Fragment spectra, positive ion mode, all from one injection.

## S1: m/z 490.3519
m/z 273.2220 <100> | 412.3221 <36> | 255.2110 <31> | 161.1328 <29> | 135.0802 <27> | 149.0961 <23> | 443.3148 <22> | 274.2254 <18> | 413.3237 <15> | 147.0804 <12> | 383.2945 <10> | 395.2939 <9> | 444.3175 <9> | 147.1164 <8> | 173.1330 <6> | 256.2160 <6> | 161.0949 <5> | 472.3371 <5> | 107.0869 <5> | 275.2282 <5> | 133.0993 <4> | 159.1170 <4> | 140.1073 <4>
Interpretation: Ion C29H48NO5+, likely [M+H]+ of C29H47NO5; structure open. Likely class: Steroids and steroid derivatives. Estimated probability 0.95. Observed at 4.2 min.
Peaks:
- 472.3371 C29H46NO4+ loss of H2O
- 443.3148 C28H43O4+ loss of CH5NO
- 412.3221 C27H42NO2+ loss of C2H6O3
- 395.2939 C27H39O2+ loss of C2H9NO3
- 383.2945 C26H39O2+ loss of C3H9NO3
- 273.2220 C19H29O+
- 255.2110 C19H27+
- 173.1330 C13H17+
- 161.1328 C12H17+
- 161.0949 C11H13O+
- 159.1170 C12H15+
- 149.0961 C10H13O+
- 147.1164 C11H15+
- 147.0804 C10H11O+
- 140.1073 C8H14NO+
- 135.0802 C9H11O+
Ranked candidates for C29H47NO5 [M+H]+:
- CC(=O)OC1CC(CO)CNC12OC1CC3C4CCC5CC(O)CCC5(C)C4CCC3(C)C1C2C (in silico) (10%)
- other (90%)

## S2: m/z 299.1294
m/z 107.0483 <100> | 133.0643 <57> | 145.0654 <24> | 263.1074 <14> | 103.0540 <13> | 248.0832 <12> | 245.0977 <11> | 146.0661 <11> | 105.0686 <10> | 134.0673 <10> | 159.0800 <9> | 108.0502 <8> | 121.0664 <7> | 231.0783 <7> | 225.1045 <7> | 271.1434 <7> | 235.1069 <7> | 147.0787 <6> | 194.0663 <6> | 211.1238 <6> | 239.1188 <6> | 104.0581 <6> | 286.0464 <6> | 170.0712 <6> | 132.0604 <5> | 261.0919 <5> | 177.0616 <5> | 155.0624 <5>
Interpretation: [M+H]+ of C18H18O4: Enterolactone, O=C1OCC(Cc2cccc(O)c2)C1Cc1cccc(O)c1, or an isomer much like it. Likely class: Furanoid lignans. Estimated probability 0.94. Observed at 4.4 min.
Peaks:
- 263.1074 C18H15O2+ loss of 2 H2O
- 245.0977 C18H13O+ loss of 3 H2O
- 231.0783 C17H11O+ loss of CH8O3
- 159.0800 C11H11O+ loss of C7H8O3
- 147.0787 C10H11O+ loss of C8H8O3
- 145.0654 C10H9O+ loss of C8H10O3
- 133.0643 C9H9O+ loss of C9H10O3
- 107.0483 C7H7O+ loss of C11H12O3
- 105.0686 C8H9+ loss of C10H10O4
- 103.0540 C8H7+ loss of C10H12O4
Ranked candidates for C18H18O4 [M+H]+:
- Enterolactone, O=C1OCC(Cc2cccc(O)c2)C1Cc1cccc(O)c1 (43%)
- other (57%)

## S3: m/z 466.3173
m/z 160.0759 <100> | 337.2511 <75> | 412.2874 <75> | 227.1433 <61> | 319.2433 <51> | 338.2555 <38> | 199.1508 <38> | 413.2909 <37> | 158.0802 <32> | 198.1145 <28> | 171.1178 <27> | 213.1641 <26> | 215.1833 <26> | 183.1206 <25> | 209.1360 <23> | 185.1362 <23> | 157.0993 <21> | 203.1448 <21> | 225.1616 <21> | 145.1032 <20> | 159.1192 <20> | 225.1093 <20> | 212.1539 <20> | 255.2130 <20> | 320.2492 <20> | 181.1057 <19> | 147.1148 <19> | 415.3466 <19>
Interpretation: [M+H]+ of C26H43NO6: glycocholic acid, CC(CCC(=O)NCC(=O)O)C1CCC2C3C(O)CC4CC(O)CCC4(C)C3CC(O)C12C, or an isomer much like it. Likely class: Steroids and steroid derivatives. Estimated probability 0.98. Observed at 4.5 min.
Peaks:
- 412.2874 C26H38NO3+ loss of 3 H2O
- 338.2555 C16H36NO6+ loss of C10H8
- 337.2511 C24H33O+ loss of C2H11NO5
- 319.2433 C24H31+ loss of C2H13NO6
- 227.1433 C16H19O+
- 225.1616 C17H21+
- 213.1641 C16H21+
- 181.1057 C7H17O5+
- 171.1178 C13H15+
- 160.0759 C10H10NO+
- 158.0802 C7H12NO3+
Ranked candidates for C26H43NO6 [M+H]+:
- glycocholic acid, CC(CCC(=O)NCC(=O)O)C1CCC2C3C(O)CC4CC(O)CCC4(C)C3CC(O)C12C (48%)
- CC(CCC(=O)NCC(=O)O)C1CCC2C3(O)CCC4CC(O)CCC4(C)C3CC(O)C12C (9%)
- other (43%)

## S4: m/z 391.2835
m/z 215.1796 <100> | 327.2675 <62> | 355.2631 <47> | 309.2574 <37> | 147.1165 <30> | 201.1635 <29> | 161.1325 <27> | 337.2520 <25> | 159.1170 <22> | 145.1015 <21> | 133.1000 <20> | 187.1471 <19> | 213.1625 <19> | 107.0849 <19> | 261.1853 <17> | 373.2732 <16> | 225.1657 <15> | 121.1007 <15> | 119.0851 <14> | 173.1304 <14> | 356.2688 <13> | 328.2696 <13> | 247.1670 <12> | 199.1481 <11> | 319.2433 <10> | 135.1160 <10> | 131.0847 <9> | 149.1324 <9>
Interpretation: [M+H]+ of 12-Ketolithocholic acid (C24H38O4); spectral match. CC(CCC(=O)O)C1CCC2C3CCC4CC(O)CCC4(C)C3CC(=O)C12C. (Lipids and lipid-like molecules > Steroids and steroid derivatives). Observed at 5.4 min.
Peaks:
- 373.2732 C24H37O3+ loss of H2O
- 355.2631 C24H35O2+ loss of 2 H2O
- 337.2520 C24H33O+ loss of 3 H2O
- 327.2675 C23H35O+ loss of CH2O2 + H2O
- 319.2433 C24H31+ loss of H8O4
- 309.2574 C23H33+ loss of CH6O4
- 261.1853 C17H25O2+ loss of C7H14O2
- 247.1670 C16H23O2+ loss of C8H16O2
- 215.1796 C16H23+ loss of C8H16O4
- 213.1625 C16H21+ loss of C8H18O4
- 201.1635 C15H21+ loss of C9H18O4
- 199.1481 C15H19+ loss of C9H20O4
- 187.1471 C14H19+
- 161.1325 C12H17+
- 159.1170 C12H15+
- 149.1324 C11H17+
- 147.1165 C11H15+
- 145.1015 C11H13+
- 135.1160 C10H15+
- 133.1000 C10H13+
- 131.0847 C10H11+
- 121.1007 C9H13+
- 119.0851 C9H11+
- 107.0849 C8H11+

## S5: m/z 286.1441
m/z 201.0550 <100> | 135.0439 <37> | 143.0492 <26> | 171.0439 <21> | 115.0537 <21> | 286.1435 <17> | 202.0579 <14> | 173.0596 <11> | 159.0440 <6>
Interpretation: Piperine, C17H19NO3, [M+H]+, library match (level 2). SMILES O=C(C=CC=Cc1ccc2c(c1)OCO2)N1CCCCC1. Observed at 5.6 min.
Peaks:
- 286.1435 C17H20NO3+ precursor
- 201.0550 C12H9O3+ (*C(=O)C=CC=Cc1ccc2c(c1)OCO2)
- 173.0596 C11H9O2+ (*C=CC=Cc1ccc2c(c1)OCO2)
- 171.0439 C11H7O2+ loss of C6H13NO
- 159.0440 C10H7O2+ loss of C7H13NO
- 143.0492 C10H7O+ loss of C7H13NO2
- 135.0439 C8H7O2+ loss of C9H13NO
- 115.0537 C9H7+ loss of C8H13NO3

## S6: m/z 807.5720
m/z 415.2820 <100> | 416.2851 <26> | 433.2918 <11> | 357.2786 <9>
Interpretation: The ion is C48H80NaO8+. Likely class: Steroids and steroid derivatives. Estimated probability 1.00. Observed at 6.2 min.

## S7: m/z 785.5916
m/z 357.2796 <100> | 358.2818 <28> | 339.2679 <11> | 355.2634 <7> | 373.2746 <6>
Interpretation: The ion is C48H81O8+. Likely class: Steroids and steroid derivatives. Estimated probability 1.00. Observed at 6.3 min.
Peaks:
- 373.2746 C24H37O3+
- 357.2796 C24H37O2+
- 355.2634 C24H35O2+
- 339.2679 C24H35O+
Ranked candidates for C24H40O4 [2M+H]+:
- Deoxycholic acid, CC(CCC(=O)O)C1CCC2C3CCC4CC(O)CCC4(C)C3CC(O)C12C (30%)
- ChenoDeoxyCholic acid, CC(CCC(=O)O)C1CCC2C3C(O)CC4CC(O)CCC4(C)C3CCC12C (13%)
- Hyodeoxycholic acid, CC(CCC(=O)O)C1CCC2C3CC(O)C4CC(O)CCC4(C)C3CCC12C (5%)
- CC(CCC(=O)O)C1CCC2C3CCC4CC(O)CCC4(C)C3C(O)CC12C (4%)
- 1beta,3alpha-Dihydroxy-5beta-cholan-24-oic Acid, CC(CCC(=O)O)C1CCC2C3CCC4CC(O)CC(O)C4(C)C3CCC12C (3%)
- other (45%)

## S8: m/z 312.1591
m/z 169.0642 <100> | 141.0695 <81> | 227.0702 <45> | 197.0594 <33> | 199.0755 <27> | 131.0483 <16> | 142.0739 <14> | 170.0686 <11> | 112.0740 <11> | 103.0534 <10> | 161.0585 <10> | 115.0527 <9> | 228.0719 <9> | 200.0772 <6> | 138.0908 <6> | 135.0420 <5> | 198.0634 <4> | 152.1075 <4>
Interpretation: The ion is C19H22NO3+. Likely class: Benzodioxoles. Estimated probability 1.00. Observed at 6.4 min.
Peaks:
- 227.0702 C14H11O3+ loss of C5H11N
- 199.0755 C13H11O2+ loss of C6H11NO
- 197.0594 C13H9O2+ loss of C6H13NO
- 169.0642 C12H9O+ loss of C7H13NO2
- 161.0585 C10H9O2+ loss of C9H13NO
- 152.1075 C9H14NO+ loss of C10H8O2
- 141.0695 C11H9+ loss of C8H13NO3
- 138.0908 C8H12NO+ loss of C11H10O2
- 131.0483 C9H7O+ loss of C10H15NO2
- 115.0527 C9H7+ loss of C10H15NO3
- 103.0534 C8H7+

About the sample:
Source: Homo sapiens
Instrument: maXis
Material: gastrointestinal mucosal biopsy or stool
Method: organic extract, maXis
Project: Human dataset
Accession: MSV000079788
